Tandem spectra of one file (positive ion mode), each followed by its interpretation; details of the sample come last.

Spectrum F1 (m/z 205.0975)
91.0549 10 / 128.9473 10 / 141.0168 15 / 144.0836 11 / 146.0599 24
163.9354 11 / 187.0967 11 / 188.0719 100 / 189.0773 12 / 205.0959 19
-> Ion C11H13N2O2+, likely [M+H]+ of C11H12N2O2; structure open. Elutes at 1.4 min.
Ranked candidates for C11H12N2O2 [M+H]+: 2-(1H-indol-3-ylmethylamino)acetic acid, O=C(O)CNCc1c[nH]c2ccccc12: 17%; Tryptophan, NC(Cc1c[nH]c2ccccc12)C(=O)O: 10%; something else: 73%
Peaks: m/z 91.0549 C7H7+; m/z 146.0599 C9H8NO+ loss of C2H5NO; m/z 188.0719 C11H10NO2+ loss of NH3; m/z 205.0959 precursor

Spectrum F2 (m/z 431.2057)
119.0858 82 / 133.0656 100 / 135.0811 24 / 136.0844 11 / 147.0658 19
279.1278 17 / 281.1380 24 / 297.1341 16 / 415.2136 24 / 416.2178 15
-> Ion formula C24H31O7+; adduct and structure open. Elutes at 5.4 min.
Peaks: m/z 119.0858 C9H11+; m/z 133.0656 C9H9O+; m/z 135.0811 C9H11O+; m/z 147.0658 C6H11O4+; m/z 281.1380 C15H21O5+; m/z 297.1341 C15H21O6+

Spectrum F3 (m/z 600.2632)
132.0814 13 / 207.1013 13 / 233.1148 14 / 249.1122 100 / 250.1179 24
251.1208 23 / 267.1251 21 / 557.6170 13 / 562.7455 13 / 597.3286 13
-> Ion formula C28H42NO13+; adduct and structure open. Likely class: Lignan glycosides. Elutes at 2.8 min.
Peaks: m/z 207.1013 C12H15O3+; m/z 249.1122 C14H17O4+; m/z 267.1251 C17H17NO2+•

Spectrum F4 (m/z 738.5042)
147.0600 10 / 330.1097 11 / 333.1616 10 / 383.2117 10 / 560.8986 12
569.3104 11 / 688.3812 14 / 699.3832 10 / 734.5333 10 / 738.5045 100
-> Precursor ion composition C41H73NO8P+; no structure assigned. Elutes at 6.8 min.
Peaks: m/z 569.3104 C29H48NO8P+•; m/z 738.5045 precursor

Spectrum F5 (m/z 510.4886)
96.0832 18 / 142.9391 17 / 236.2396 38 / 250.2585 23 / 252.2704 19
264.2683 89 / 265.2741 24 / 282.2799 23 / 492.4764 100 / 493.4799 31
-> Head-group and chain ions give ceramide: Cer 18:1;O2/14:0, C32H63NO3, [M+H]+. Elutes at 9.8 min.
Peaks: m/z 264.2683 C18H34N+; m/z 282.2799 C18H36NO+; m/z 492.4764 C32H62NO2+ loss of H2O

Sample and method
Study organism: Homo sapiens
Mass spectrometer: maXis
Preparation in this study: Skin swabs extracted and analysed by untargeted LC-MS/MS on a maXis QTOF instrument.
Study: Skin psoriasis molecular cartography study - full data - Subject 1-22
Tags: Skin, Psoriasis
